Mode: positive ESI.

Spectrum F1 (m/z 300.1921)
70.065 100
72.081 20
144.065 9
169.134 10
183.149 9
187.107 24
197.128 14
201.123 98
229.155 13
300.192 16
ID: Likely formula C14H25N3O4 ([M+H]+, ion C14H26N3O4+). Retention time: 1.2 min.
Annotated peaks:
m/z 70.065 C4H8N+
m/z 72.081 C4H10N+
m/z 144.065 C6H10NO3+
m/z 169.134 C9H17N2O+
m/z 183.149 C10H19N2O+
m/z 187.107 C8H15N2O3+
m/z 197.128 C10H17N2O2+
m/z 201.123 C9H17N2O3+
m/z 229.155 C11H21N2O3+
m/z 300.192 C14H26N3O4+ precursor

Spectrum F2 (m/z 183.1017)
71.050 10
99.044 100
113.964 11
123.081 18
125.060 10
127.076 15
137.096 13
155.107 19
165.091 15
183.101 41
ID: Composition C10H15O3+; not identified further. Retention time: 1.3 min.
Annotated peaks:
m/z 71.050 C4H7O+
m/z 99.044 C5H7O2+
m/z 123.081 C8H11O+
m/z 125.060 C7H9O2+
m/z 127.076 C7H11O2+
m/z 137.096 C9H13O+
m/z 155.107 C9H15O2+
m/z 165.091 C10H13O2+
m/z 183.101 C10H15O3+ precursor

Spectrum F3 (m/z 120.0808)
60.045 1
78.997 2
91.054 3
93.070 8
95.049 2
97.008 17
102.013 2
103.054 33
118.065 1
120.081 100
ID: Composition C8H10N+; not identified further. Retention time: 1.4 min.
Annotated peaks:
m/z 91.054 C7H7+
m/z 93.070 C7H9+
m/z 103.054 C8H7+
m/z 120.081 C8H10N+ precursor

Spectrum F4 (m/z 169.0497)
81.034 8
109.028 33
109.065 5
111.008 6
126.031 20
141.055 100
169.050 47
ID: Likely formula C8H8O4 ([M+H]+, ion C8H9O4+). Retention time: 1.5 min.
Candidates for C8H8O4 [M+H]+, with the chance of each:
0.30 2,6-Dimethoxyquinone, COC1=CC(=O)C=C(OC)C1=O
0.17 2,5-Dimethoxy-1,4-benzoquinone, COC1=CC(=O)C(OC)=CC1=O
0.09 4,5-dimethoxycyclohexa-3,5-diene-1,2-dione, COC1=CC(=O)C(=O)C=C1OC
0.05 3,5-dimethoxycyclohexa-3,5-diene-1,2-dione, COC1=CC(=O)C(=O)C(OC)=C1
0.39 something else
Annotated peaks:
m/z 81.034 C5H5O+
m/z 109.028 C6H5O2+
m/z 111.008 C5H3O3+
m/z 126.031 C6H6O3+•
m/z 141.055 C7H9O3+
m/z 169.050 C8H9O4+ precursor

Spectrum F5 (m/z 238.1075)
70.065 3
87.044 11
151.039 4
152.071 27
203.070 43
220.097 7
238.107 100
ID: Composition C12H16NO4+; not identified further. Retention time: 1.6 min.
Annotated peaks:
m/z 70.065 C4H8N+
m/z 87.044 C4H7O2+
m/z 151.039 C8H7O3+
m/z 152.071 C8H10NO2+
m/z 203.070 C12H11O3+
m/z 220.097 C12H14NO3+
m/z 238.107 C12H16NO4+ precursor

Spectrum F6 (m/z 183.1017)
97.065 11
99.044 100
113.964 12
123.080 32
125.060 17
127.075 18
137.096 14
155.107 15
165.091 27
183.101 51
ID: Composition C10H15O3+; not identified further. Retention time: 1.7 min.
Annotated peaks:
m/z 97.065 C6H9O+
m/z 99.044 C5H7O2+
m/z 123.080 C8H11O+
m/z 125.060 C7H9O2+
m/z 127.075 C7H11O2+
m/z 137.096 C9H13O+
m/z 155.107 C9H15O2+
m/z 165.091 C10H13O2+
m/z 183.101 C10H15O3+ precursor

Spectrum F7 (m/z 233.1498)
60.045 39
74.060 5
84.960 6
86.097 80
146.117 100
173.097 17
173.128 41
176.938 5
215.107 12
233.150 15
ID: Likely formula C10H20N2O4 ([M+H]+, ion C10H21N2O4+). Class: Carboxylic acids and derivatives. Retention time: 1.7 min.
Candidates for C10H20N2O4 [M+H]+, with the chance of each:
0.12 CCC(C)C(NC(=O)C(N)CO)C(=O)OC (in silico)
0.88 something else
Annotated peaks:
m/z 60.045 C2H6NO+
m/z 74.060 C3H8NO+
m/z 86.097 C5H12N+
m/z 146.117 C7H16NO2+
m/z 173.128 C8H17N2O2+
m/z 233.150 C10H21N2O4+ precursor

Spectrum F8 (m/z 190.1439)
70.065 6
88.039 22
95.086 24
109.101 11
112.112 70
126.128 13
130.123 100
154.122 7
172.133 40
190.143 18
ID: Likely formula C9H19NO3 ([M+H]+, ion C9H20NO3+). Class: Carboxylic acids and derivatives. Retention time: 1.7 min.
Candidates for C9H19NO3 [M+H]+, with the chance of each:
0.19 CCCCCC(O)C(N)CC(=O)O (in silico)
0.03 CCCCC(O)CC(N)CC(=O)O (in silico)
0.78 something else
Annotated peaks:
m/z 70.065 C4H8N+
m/z 88.039 C3H6NO2+
m/z 95.086 C7H11+
m/z 109.101 C8H13+
m/z 112.112 C7H14N+
m/z 126.128 C8H16N+
m/z 130.123 C7H16NO+
m/z 154.122 C9H16NO+
m/z 172.133 C9H18NO2+
m/z 190.143 C9H20NO3+ precursor

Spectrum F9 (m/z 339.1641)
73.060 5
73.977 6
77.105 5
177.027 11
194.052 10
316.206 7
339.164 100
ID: Unassigned. Retention time: 1.9 min.

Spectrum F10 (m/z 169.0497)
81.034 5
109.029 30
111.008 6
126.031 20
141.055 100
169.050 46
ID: Likely formula C8H8O4 ([M+H]+, ion C8H9O4+). Retention time: 1.9 min.
Candidates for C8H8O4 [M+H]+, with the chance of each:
0.30 2,6-Dimethoxyquinone, COC1=CC(=O)C=C(OC)C1=O
0.17 2,5-Dimethoxy-1,4-benzoquinone, COC1=CC(=O)C(OC)=CC1=O
0.09 4,5-dimethoxycyclohexa-3,5-diene-1,2-dione, COC1=CC(=O)C(=O)C=C1OC
0.05 3,5-dimethoxycyclohexa-3,5-diene-1,2-dione, COC1=CC(=O)C(=O)C(OC)=C1
0.39 something else
Annotated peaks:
m/z 81.034 C5H5O+
m/z 109.029 C6H5O2+
m/z 111.008 C5H3O3+
m/z 126.031 C6H6O3+•
m/z 141.055 C7H9O3+
m/z 169.050 C8H9O4+ precursor

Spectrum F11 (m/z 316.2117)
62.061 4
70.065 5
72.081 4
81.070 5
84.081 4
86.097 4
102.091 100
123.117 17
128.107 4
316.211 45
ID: Likely formula C16H29NO5 ([M+H]+, ion C16H30NO5+). Retention time: 1.9 min.
Candidates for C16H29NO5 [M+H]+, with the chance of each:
0.10 COC(=O)CCC(=O)OCCN1C(C)(C)CC(O)CC1(C)C
0.04 CC1(C)CC(OC(=O)CCCC(=O)O)CC(C)(C)N1CCO (in silico)
0.04 COC(=O)CCC(=O)OC1CC(C)(C)N(CCO)C(C)(C)C1 (in silico)
0.82 something else
Annotated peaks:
m/z 62.061 C2H8NO+
m/z 70.065 C4H8N+
m/z 72.081 C4H10N+
m/z 81.070 C6H9+
m/z 84.081 C5H10N+
m/z 102.091 C5H12NO+
m/z 123.117 C9H15+
m/z 128.107 C7H14NO+
m/z 316.211 C16H30NO5+ precursor

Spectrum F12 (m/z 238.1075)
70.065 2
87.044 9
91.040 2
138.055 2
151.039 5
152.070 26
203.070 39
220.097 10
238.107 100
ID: Composition C12H16NO4+; not identified further. Retention time: 2.0 min.
Annotated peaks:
m/z 70.065 C4H8N+
m/z 87.044 C4H7O2+
m/z 138.055 C7H8NO2+
m/z 151.039 C8H7O3+
m/z 152.070 C8H10NO2+
m/z 203.070 C12H11O3+
m/z 220.097 C12H14NO3+
m/z 238.107 C12H16NO4+ precursor

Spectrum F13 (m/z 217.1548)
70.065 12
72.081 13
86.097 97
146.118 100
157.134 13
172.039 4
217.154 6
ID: Likely formula C10H20N2O3 ([M+H]+, ion C10H21N2O3+). Class: Carboxylic acids and derivatives. Retention time: 2.0 min.
Annotated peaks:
m/z 70.065 C4H8N+
m/z 72.081 C4H10N+
m/z 86.097 C5H12N+
m/z 146.118 C7H16NO2+
m/z 157.134 C8H17N2O+
m/z 217.154 C10H21N2O3+ precursor

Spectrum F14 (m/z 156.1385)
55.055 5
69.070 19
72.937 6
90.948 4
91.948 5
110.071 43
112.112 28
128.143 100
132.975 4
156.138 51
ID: Composition C9H18NO+; not identified further. Retention time: 2.0 min.
Annotated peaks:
m/z 55.055 C4H7+
m/z 69.070 C5H9+
m/z 112.112 C7H14N+
m/z 128.143 C8H18N+
m/z 156.138 C9H18NO+ precursor

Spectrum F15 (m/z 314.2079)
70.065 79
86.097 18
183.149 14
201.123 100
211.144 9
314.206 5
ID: Likely formula C15H27N3O4 ([M+H]+, ion C15H28N3O4+). Retention time: 2.1 min.
Annotated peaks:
m/z 70.065 C4H8N+
m/z 86.097 C5H12N+
m/z 183.149 C10H19N2O+
m/z 201.123 C9H17N2O3+
m/z 211.144 C11H19N2O2+
m/z 314.206 C15H28N3O4+ precursor

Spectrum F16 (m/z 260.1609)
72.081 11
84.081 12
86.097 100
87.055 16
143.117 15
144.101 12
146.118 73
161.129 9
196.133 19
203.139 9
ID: Likely formula C11H21N3O4 ([M+H]+, ion C11H22N3O4+). Retention time: 2.1 min.
Annotated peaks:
m/z 72.081 C4H10N+
m/z 84.081 C5H10N+
m/z 86.097 C5H12N+
m/z 87.055 C3H7N2O+
m/z 143.117 C7H15N2O+
m/z 144.101 C7H14NO2+
m/z 146.118 C7H16NO2+
m/z 161.129 C7H17N2O2+
m/z 203.139 C9H19N2O3+

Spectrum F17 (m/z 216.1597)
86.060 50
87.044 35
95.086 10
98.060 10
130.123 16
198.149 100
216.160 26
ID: Likely formula C11H21NO3 ([M+H]+, ion C11H22NO3+). Class: Carboxylic acids and derivatives. Retention time: 2.1 min.
Annotated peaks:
m/z 86.060 C4H8NO+
m/z 87.044 C4H7O2+
m/z 95.086 C7H11+
m/z 98.060 C5H8NO+
m/z 130.123 C7H16NO+
m/z 198.149 C11H20NO2+
m/z 216.160 C11H22NO3+ precursor

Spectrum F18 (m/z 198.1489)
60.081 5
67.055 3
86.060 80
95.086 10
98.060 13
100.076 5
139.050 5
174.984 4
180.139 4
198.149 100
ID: Composition C11H20NO2+; not identified further. Class: Pyrrolidines. Retention time: 2.1 min.
Annotated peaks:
m/z 60.081 C3H10N+
m/z 86.060 C4H8NO+
m/z 95.086 C7H11+
m/z 98.060 C5H8NO+
m/z 100.076 C5H10NO+
m/z 180.139 C11H18NO+
m/z 198.149 C11H20NO2+ precursor

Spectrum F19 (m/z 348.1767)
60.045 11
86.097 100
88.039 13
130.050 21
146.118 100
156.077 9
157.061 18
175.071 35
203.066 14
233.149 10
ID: Likely formula C14H25N3O7 ([M+H]+, ion C14H26N3O7+). Class: Polypeptides. Retention time: 2.1 min.
Annotated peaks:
m/z 60.045 C2H6NO+
m/z 86.097 C5H12N+
m/z 88.039 C3H6NO2+
m/z 130.050 C5H8NO3+
m/z 146.118 C7H16NO2+
m/z 156.077 C6H10N3O2+
m/z 157.061 C6H9N2O3+
m/z 175.071 C6H11N2O4+
m/z 203.066 C7H11N2O5+
m/z 233.149 C10H21N2O4+

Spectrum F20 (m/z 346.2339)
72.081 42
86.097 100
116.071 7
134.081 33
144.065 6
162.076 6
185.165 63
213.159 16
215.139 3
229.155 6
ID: Likely formula C16H31N3O5 ([M+H]+, ion C16H32N3O5+). Retention time: 2.2 min.
Annotated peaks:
m/z 72.081 C4H10N+
m/z 86.097 C5H12N+
m/z 116.071 C5H10NO2+
m/z 134.081 C5H12NO3+
m/z 144.065 C6H10NO3+
m/z 162.076 C6H12NO4+
m/z 185.165 C10H21N2O+
m/z 213.159 C11H21N2O2+
m/z 229.155 C11H21N2O3+

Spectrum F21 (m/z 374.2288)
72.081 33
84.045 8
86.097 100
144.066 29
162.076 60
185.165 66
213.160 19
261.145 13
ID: Likely formula C17H31N3O6 ([M+H]+, ion C17H32N3O6+). Retention time: 2.2 min.
Annotated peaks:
m/z 72.081 C4H10N+
m/z 84.045 C4H6NO+
m/z 86.097 C5H12N+
m/z 144.066 C6H10NO3+
m/z 162.076 C6H12NO4+
m/z 185.165 C10H21N2O+
m/z 213.160 C11H21N2O2+
m/z 261.145 C11H21N2O5+

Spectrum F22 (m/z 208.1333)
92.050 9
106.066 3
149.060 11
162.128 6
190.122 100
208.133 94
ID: Composition C12H18NO2+; not identified further. Retention time: 2.2 min.
Annotated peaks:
m/z 92.050 C6H6N+
m/z 149.060 C9H9O2+
m/z 162.128 C11H16N+
m/z 190.122 C12H16NO+
m/z 208.133 C12H18NO2+ precursor

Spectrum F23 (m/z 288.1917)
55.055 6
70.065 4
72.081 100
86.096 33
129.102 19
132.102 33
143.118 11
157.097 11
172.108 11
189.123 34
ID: Likely formula C13H25N3O4 ([M+H]+, ion C13H26N3O4+). Class: Polypeptides. Retention time: 2.2 min.
Candidates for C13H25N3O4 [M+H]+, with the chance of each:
0.36 Val-Gly-Ile, CCC(C)C(NC(=O)CNC(=O)C(N)C(C)C)C(=O)O
0.09 Val-Gly-Leu, CC(C)CC(NC(=O)CNC(=O)C(N)C(C)C)C(=O)O
0.55 something else
Annotated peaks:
m/z 55.055 C4H7+
m/z 72.081 C4H10N+
m/z 86.096 C5H12N+
m/z 129.102 C6H13N2O+
m/z 132.102 C6H14NO2+
m/z 143.118 C7H15N2O+
m/z 157.097 C7H13N2O2+
m/z 172.108 C7H14N3O2+
m/z 189.123 C8H17N2O3+

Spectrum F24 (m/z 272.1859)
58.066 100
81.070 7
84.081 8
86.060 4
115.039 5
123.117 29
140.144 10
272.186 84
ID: Likely formula C14H25NO4 ([M+H]+, ion C14H26NO4+). Class: Fatty Acyls. Retention time: 2.2 min.
Candidates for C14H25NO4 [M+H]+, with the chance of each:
0.25 COC(=O)CCC(=O)OC1CC(C)(C)NC(C)(C)C1
0.23 CC1(C)CC(OC(=O)CCCC(=O)O)CC(C)(C)N1
0.04 CC(CC(=O)OC1CC(C)(C)NC(C)(C)C1)C(=O)O
0.48 something else
Annotated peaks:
m/z 58.066 C3H8N+
m/z 81.070 C6H9+
m/z 84.081 C5H10N+
m/z 86.060 C4H8NO+
m/z 115.039 C5H7O3+
m/z 123.117 C9H15+
m/z 140.144 C9H18N+
m/z 272.186 C14H26NO4+ precursor

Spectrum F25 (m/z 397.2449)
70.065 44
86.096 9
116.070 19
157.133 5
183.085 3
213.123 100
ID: Likely formula C19H32N4O5 ([M+H]+, ion C19H33N4O5+). Retention time: 2.2 min.
Candidates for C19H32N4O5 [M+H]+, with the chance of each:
0.09 CC(C)CC(NC(=O)C(C)N)C(=O)N1CCCC1C(=O)N1CCCC1C(=O)O (in silico)
0.07 CCC(C)C(NC(=O)C(C)N)C(=O)N1CCCC1C(=O)N1CCCC1C(=O)O (in silico)
0.03 CC(C)CC(N)C(=O)NC(C)C(=O)N1CCCC1C(=O)N1CCCC1C(=O)O (in silico)
0.81 something else
Annotated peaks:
m/z 70.065 C4H8N+
m/z 86.096 C5H12N+
m/z 116.070 C5H10NO2+
m/z 157.133 C8H17N2O+
m/z 213.123 C10H17N2O3+

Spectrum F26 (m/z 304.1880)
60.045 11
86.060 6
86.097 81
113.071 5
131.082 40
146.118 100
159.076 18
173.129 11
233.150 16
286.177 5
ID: Likely formula C13H25N3O5 ([M+H]+, ion C13H26N3O5+). Retention time: 2.3 min.
Annotated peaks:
m/z 60.045 C2H6NO+
m/z 86.060 C4H8NO+
m/z 86.097 C5H12N+
m/z 113.071 C5H9N2O+
m/z 146.118 C7H16NO2+
m/z 159.076 C6H11N2O3+
m/z 173.129 C8H17N2O2+
m/z 233.150 C10H21N2O4+
m/z 286.177 C13H24N3O4+

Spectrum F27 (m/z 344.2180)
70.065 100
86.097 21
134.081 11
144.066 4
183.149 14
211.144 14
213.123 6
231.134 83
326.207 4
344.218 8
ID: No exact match. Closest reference: diprotin A, CCC(C)C(N)C(=O)N1CCCC1C(=O)NC(C(=O)O)C(C)CC ([M+H]+ 342.2387), shifted by +1.9793 (+O -CH2). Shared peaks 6, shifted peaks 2. That gives C16H29N3O5 ([M+H]+). Retention time: 2.3 min.
Annotated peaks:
m/z 70.065 C4H8N+
m/z 86.097 C5H12N+
m/z 134.081 C5H12NO3+
m/z 183.149 C10H19N2O+
m/z 211.144 C11H19N2O2+
m/z 213.123 C10H17N2O3+
m/z 231.134 C10H19N2O4+
m/z 344.218 C16H30N3O5+ precursor

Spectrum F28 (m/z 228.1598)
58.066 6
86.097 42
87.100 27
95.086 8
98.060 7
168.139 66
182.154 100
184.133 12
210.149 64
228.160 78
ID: Likely formula C12H21NO3 ([M+H]+, ion C12H22NO3+). Retention time: 2.4 min.
Annotated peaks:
m/z 58.066 C3H8N+
m/z 86.097 C5H12N+
m/z 95.086 C7H11+
m/z 98.060 C5H8NO+
m/z 168.139 C10H18NO+
m/z 182.154 C11H20NO+
m/z 184.133 C10H18NO2+
m/z 210.149 C12H20NO2+
m/z 228.160 C12H22NO3+ precursor

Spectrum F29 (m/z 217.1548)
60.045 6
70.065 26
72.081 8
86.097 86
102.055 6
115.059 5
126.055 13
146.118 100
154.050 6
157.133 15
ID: Likely formula C10H20N2O3 ([M+H]+, ion C10H21N2O3+). Class: Carboxylic acids and derivatives. Retention time: 2.4 min.
Annotated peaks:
m/z 60.045 C2H6NO+
m/z 70.065 C4H8N+
m/z 72.081 C4H10N+
m/z 86.097 C5H12N+
m/z 102.055 C4H8NO2+
m/z 146.118 C7H16NO2+
m/z 157.133 C8H17N2O+

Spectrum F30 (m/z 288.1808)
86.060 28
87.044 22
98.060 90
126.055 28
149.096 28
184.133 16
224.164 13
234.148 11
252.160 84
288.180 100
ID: Composition C14H26NO5+; not identified further. Retention time: 2.5 min.
Annotated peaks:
m/z 86.060 C4H8NO+
m/z 87.044 C4H7O2+
m/z 98.060 C5H8NO+
m/z 126.055 C6H8NO2+
m/z 149.096 C10H13O+
m/z 184.133 C10H18NO2+
m/z 224.164 C13H22NO2+
m/z 234.148 C14H20NO2+
m/z 252.160 C14H22NO3+
m/z 288.180 C14H26NO5+ precursor

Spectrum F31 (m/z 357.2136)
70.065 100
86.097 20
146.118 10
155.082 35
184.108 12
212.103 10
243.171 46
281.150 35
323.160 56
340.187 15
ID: Likely formula C16H28N4O5 ([M+H]+, ion C16H29N4O5+). Class: Carboxylic acids and derivatives. Retention time: 2.5 min.
Candidates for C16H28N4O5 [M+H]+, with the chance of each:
0.14 COC(=O)C(CC(C)C)NC(=O)C1CCCN1C(=O)C(N)CC(N)=O (in silico)
0.04 CCC(C)C(NC(=O)C1CCCN1C(=O)C(N)CC(N)=O)C(=O)OC (in silico)
0.82 something else
Annotated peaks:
m/z 70.065 C4H8N+
m/z 86.097 C5H12N+
m/z 146.118 C7H16NO2+
m/z 155.082 C7H11N2O2+
m/z 184.108 C8H14N3O2+
m/z 212.103 C9H14N3O3+
m/z 243.171 C12H23N2O3+
m/z 281.150 C14H21N2O4+
m/z 340.187 C16H26N3O5+

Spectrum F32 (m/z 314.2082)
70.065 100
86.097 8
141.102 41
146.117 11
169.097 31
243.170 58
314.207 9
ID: Likely formula C15H27N3O4 ([M+H]+, ion C15H28N3O4+). Retention time: 2.5 min.
Annotated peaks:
m/z 70.065 C4H8N+
m/z 86.097 C5H12N+
m/z 141.102 C7H13N2O+
m/z 146.117 C7H16NO2+
m/z 169.097 C8H13N2O2+
m/z 243.170 C12H23N2O3+
m/z 314.207 C15H28N3O4+ precursor

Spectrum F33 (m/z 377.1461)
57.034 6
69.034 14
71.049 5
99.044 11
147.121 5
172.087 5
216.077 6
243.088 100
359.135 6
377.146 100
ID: Level 2: Riboflavin | C17H20N4O6 | [M+H]+ | c1(=O)nc2n(CC(O)C(O)C(O)CO)c3cc(C)c(C)cc3nc-2c(=O)[nH]1. Retention time: 2.5 min.
Annotated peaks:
m/z 57.034 C3H5O+
m/z 69.034 C4H5O+
m/z 71.049 C4H7O+
m/z 99.044 C5H7O2+
m/z 172.087 C10H10N3+
m/z 216.077 C11H10N3O2+
m/z 243.088 C12H11N4O2+ (*n1c2nc(=O)[nH]c(=O)c-2nc2cc(C)c(C)cc21)
m/z 359.135 C17H19N4O5+
m/z 377.146 C17H21N4O6+ precursor

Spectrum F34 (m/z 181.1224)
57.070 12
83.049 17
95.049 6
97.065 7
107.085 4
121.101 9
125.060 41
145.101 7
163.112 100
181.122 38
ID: Likely formula C11H16O2 ([M+H]+, ion C11H17O2+). Retention time: 2.6 min.
Candidates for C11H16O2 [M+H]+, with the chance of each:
0.06 3-methyl-1-(7-oxabicyclo[2.2.1]heptan-2-yl)but-2-en-1-one, CC(C)=CC(=O)C1CC2CCC1O2
0.06 2,2-dimethyl-5,6,7,8-tetrahydro-3H-chromen-4-one, CC1(C)CC(=O)C2=C(CCCC2)O1
0.03 CC(C)=CC(=O)CC1CCCC1=O (in silico)
0.85 something else
Annotated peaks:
m/z 57.070 C4H9+
m/z 83.049 C5H7O+
m/z 95.049 C6H7O+
m/z 97.065 C6H9O+
m/z 107.085 C8H11+
m/z 125.060 C7H9O2+
m/z 163.112 C11H15O+
m/z 181.122 C11H17O2+ precursor

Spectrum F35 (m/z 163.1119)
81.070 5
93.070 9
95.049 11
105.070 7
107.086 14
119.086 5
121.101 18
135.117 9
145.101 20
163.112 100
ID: Composition C11H15O+; not identified further. Retention time: 2.6 min.
Annotated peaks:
m/z 81.070 C6H9+
m/z 93.070 C7H9+
m/z 95.049 C6H7O+
m/z 105.070 C8H9+
m/z 107.086 C8H11+
m/z 119.086 C9H11+
m/z 163.112 C11H15O+ precursor

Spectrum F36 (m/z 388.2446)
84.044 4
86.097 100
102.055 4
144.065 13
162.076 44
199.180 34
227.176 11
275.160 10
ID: Likely formula C18H33N3O6 ([M+H]+, ion C18H34N3O6+). Retention time: 2.6 min.
Annotated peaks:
m/z 86.097 C5H12N+
m/z 102.055 C4H8NO2+
m/z 144.065 C6H10NO3+
m/z 162.076 C6H12NO4+
m/z 199.180 C11H23N2O+
m/z 227.176 C12H23N2O2+
m/z 275.160 C12H23N2O5+

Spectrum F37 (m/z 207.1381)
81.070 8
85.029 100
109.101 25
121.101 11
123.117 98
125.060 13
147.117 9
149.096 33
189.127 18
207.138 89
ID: Composition C13H19O2+; not identified further. Retention time: 2.7 min.
Annotated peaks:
m/z 81.070 C6H9+
m/z 85.029 C4H5O2+
m/z 109.101 C8H13+
m/z 123.117 C9H15+
m/z 125.060 C7H9O2+
m/z 149.096 C10H13O+
m/z 189.127 C13H17O+
m/z 207.138 C13H19O2+ precursor

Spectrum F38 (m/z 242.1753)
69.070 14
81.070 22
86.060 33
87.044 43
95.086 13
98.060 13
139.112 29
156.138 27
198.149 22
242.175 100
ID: Composition C13H24NO3+; not identified further. Retention time: 2.7 min.
Annotated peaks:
m/z 69.070 C5H9+
m/z 81.070 C6H9+
m/z 86.060 C4H8NO+
m/z 87.044 C4H7O2+
m/z 95.086 C7H11+
m/z 98.060 C5H8NO+
m/z 139.112 C9H15O+
m/z 156.138 C9H18NO+
m/z 198.149 C11H20NO2+
m/z 242.175 C13H24NO3+ precursor

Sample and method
Source given for the study: environmental samples
Instrument: Q Exactive
Study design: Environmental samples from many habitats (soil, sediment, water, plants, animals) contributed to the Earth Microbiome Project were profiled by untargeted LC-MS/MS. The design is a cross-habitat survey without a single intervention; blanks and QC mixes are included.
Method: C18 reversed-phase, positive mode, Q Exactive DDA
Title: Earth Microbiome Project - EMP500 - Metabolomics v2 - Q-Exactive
